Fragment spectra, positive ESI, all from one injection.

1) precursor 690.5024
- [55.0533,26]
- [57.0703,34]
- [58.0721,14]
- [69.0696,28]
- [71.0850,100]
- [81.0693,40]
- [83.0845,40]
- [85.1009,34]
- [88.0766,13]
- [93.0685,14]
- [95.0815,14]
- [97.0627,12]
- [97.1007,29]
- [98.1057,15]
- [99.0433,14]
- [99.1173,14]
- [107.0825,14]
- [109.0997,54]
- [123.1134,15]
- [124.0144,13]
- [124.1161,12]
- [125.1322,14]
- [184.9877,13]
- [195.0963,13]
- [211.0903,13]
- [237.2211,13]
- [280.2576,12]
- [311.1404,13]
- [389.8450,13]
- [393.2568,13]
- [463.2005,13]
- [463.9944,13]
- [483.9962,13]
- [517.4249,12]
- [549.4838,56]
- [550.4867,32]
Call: Level 3: PE 32:1 | C37H72NO8P | [M+H]+. Only the total of carbons and double bonds is known. Retention 1721 s.
Peak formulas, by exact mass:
- 549.4838 C35H65O4+
- 125.1322 C9H17+
- 124.0144 C2H7NO3P+
- 109.0997 C8H13+
- 99.0433 C5H7O2+
- 97.1007 C7H13+
- 93.0685 C7H9+
- 85.1009 C6H13+
- 83.0845 C6H11+
- 81.0693 C6H9+
- 71.0850 C5H11+
- 69.0696 C5H9+
- 57.0703 C4H9+
- 55.0533 C4H7+

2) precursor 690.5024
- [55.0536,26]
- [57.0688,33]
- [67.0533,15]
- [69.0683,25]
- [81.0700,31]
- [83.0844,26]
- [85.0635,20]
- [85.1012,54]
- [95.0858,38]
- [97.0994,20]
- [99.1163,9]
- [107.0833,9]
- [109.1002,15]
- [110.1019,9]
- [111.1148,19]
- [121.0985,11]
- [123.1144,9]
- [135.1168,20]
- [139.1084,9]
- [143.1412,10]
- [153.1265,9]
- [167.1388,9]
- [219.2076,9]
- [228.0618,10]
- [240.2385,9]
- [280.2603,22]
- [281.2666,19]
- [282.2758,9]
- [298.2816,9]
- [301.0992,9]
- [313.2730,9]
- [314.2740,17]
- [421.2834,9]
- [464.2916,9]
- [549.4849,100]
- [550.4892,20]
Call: Lipid: PE 32:1 (C37H72NO8P, [M+H]+). Retention 1846 s.
Peak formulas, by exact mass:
- 549.4849 C35H65O4+
- 282.2758 C18H36NO+
- 280.2603 C18H34NO+
- 228.0618 C6H15NO6P+
- 219.2076 C16H27+
- 153.1265 C10H17O+
- 143.1412 C9H19O+
- 135.1168 C10H15+
- 111.1148 C8H15+
- 109.1002 C8H13+
- 99.1163 C7H15+
- 97.0994 C7H13+
- 95.0858 C7H11+
- 85.1012 C6H13+
- 85.0635 C5H9O+
- 83.0844 C6H11+
- 81.0700 C6H9+
- 69.0683 C5H9+
- 67.0533 C5H7+
- 57.0688 C4H9+
- 55.0536 C4H7+

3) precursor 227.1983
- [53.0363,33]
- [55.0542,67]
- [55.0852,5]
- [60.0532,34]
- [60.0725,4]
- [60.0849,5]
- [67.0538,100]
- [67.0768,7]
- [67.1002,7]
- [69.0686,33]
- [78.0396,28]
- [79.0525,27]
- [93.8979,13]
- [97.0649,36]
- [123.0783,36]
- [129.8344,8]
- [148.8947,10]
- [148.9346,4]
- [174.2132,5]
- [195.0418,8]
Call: Composition C14H27O2+; not identified further. Confidence 0.91. Retention 1710 s.
Structure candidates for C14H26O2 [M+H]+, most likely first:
- 9E-Dodecenyl acetate, CCC=CCCCCCCCCOC(C)=O 0.06
- 10E-Dodecenyl acetate, CC=CCCCCCCCCCOC(C)=O 0.03
- not listed 0.91
Peak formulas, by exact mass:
- 123.0783 C8H11O+
- 97.0649 C6H9O+
- 69.0686 C5H9+
- 67.0538 C5H7+
- 55.0542 C4H7+

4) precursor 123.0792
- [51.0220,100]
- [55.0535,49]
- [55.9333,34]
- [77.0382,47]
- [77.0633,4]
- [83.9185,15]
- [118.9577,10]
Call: Ion C8H11O+, likely [M+H]+ of C8H10O; structure open. Confidence 0.92. Retention 1831 s.
Structure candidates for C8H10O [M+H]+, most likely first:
- Ethyl phenyl ether, CCOc1ccccc1 0.27
- 2-Phenylethanol, OCCc1ccccc1 0.11
- 3,4-Xylenol, Cc1ccc(O)cc1C 0.06
- not listed 0.56
Peak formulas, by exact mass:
- 77.0382 C6H5+ (C2H6O lost)
- 55.0535 C4H7+ (C4H4O lost)
- 51.0220 C4H3+ (C4H8O lost)

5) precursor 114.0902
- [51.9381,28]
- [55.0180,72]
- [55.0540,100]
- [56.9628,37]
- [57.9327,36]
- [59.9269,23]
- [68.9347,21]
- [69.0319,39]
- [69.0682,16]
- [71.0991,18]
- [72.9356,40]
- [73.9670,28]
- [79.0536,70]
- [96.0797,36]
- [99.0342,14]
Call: Composition C6H12NO+; not identified further. Confidence 0.99. Retention 1728 s.
Structure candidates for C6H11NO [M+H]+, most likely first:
- Caprolactam, OC1=NCCCCC1 0.11
- not listed 0.89
Peak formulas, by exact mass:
- 96.0797 C6H10N+ (H2O lost)
- 79.0536 C6H7+ (H2O + NH3 lost)
- 69.0682 C5H9+ (CH3NO lost)
- 69.0319 C4H5O+ (C2H7N lost)
- 55.0540 C4H7+ (C2H5NO lost)
- 55.0180 C3H3O+ (C3H9N lost)

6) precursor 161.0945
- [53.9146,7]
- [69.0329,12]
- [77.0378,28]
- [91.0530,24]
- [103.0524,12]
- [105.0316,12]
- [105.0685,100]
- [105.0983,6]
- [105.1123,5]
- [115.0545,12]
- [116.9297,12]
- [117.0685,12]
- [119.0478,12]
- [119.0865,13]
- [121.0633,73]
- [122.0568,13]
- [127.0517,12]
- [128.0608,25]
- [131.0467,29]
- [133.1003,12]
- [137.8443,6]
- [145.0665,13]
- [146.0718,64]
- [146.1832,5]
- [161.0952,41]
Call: Composition C11H13O+; not identified further. Confidence 0.99. Retention 1629 s.
Peak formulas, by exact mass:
- 161.0952 precursor
- 146.0718 C10H10O+•
- 133.1003 C10H13+ (CO lost)
- 128.0608 C10H8+•
- 121.0633 C8H9O+ (C3H4 lost)
- 119.0478 C8H7O+ (C3H6 lost)
- 117.0685 C9H9+ (C2H4O lost)
- 105.0685 C8H9+ (C3H4O lost)
- 105.0316 C7H5O+ (C4H8 lost)
- 103.0524 C8H7+ (C3H6O lost)
- 91.0530 C7H7+ (C4H6O lost)
- 77.0378 C6H5+ (C5H8O lost)
- 69.0329 C4H5O+ (C7H8 lost)

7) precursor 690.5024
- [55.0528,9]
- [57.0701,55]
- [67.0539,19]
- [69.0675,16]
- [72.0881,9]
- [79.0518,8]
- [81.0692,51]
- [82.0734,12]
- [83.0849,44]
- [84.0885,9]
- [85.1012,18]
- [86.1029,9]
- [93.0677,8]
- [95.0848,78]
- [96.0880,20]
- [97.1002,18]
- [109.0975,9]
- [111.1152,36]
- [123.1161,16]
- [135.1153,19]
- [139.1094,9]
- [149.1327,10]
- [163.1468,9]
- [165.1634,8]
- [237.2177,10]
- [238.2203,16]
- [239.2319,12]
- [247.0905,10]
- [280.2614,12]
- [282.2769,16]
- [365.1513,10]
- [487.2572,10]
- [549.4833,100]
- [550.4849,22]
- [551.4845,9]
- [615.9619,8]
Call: [M+H]+ of PE 32:1, C37H72NO8P (rule-based lipid annotation). Retention 1795 s.
Peak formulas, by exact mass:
- 549.4833 C35H65O4+
- 282.2769 C18H36NO+
- 280.2614 C18H34NO+
- 247.0905 C7H20O7P+
- 237.2177 C16H29O+
- 165.1634 C12H21+
- 163.1468 C12H19+
- 135.1153 C10H15+
- 123.1161 C9H15+
- 111.1152 C8H15+
- 97.1002 C7H13+
- 95.0848 C7H11+
- 85.1012 C6H13+
- 83.0849 C6H11+
- 81.0692 C6H9+
- 67.0539 C5H7+
- 57.0701 C4H9+
- 55.0528 C4H7+

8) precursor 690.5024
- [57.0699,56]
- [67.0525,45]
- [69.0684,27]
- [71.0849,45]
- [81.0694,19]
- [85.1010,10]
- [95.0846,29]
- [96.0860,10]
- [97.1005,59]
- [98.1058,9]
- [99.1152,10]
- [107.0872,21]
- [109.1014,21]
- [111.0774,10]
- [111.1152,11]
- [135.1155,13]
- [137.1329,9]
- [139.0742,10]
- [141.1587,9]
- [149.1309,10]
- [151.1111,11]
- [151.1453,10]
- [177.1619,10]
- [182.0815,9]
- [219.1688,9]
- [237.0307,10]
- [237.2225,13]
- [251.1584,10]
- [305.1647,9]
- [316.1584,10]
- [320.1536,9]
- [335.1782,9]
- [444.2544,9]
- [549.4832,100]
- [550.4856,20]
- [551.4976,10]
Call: [M+H]+ of PE 32:1, C37H72NO8P (rule-based lipid annotation). Retention 1712 s.
Peak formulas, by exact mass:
- 551.4976 C35H67O4+
- 549.4832 C35H65O4+
- 177.1619 C13H21+
- 151.1111 C10H15O+
- 149.1309 C11H17+
- 139.0742 C8H11O2+
- 135.1155 C10H15+
- 111.1152 C8H15+
- 99.1152 C7H15+
- 97.1005 C7H13+
- 95.0846 C7H11+
- 85.1010 C6H13+
- 81.0694 C6H9+
- 71.0849 C5H11+
- 69.0684 C5H9+
- 57.0699 C4H9+

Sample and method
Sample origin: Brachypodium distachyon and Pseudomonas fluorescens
Mass spectrometer: 6520 Quadrupole Time-of-Flight LC/MS
Strain: Bd21 and SBW25
Material: plant growth solution
Data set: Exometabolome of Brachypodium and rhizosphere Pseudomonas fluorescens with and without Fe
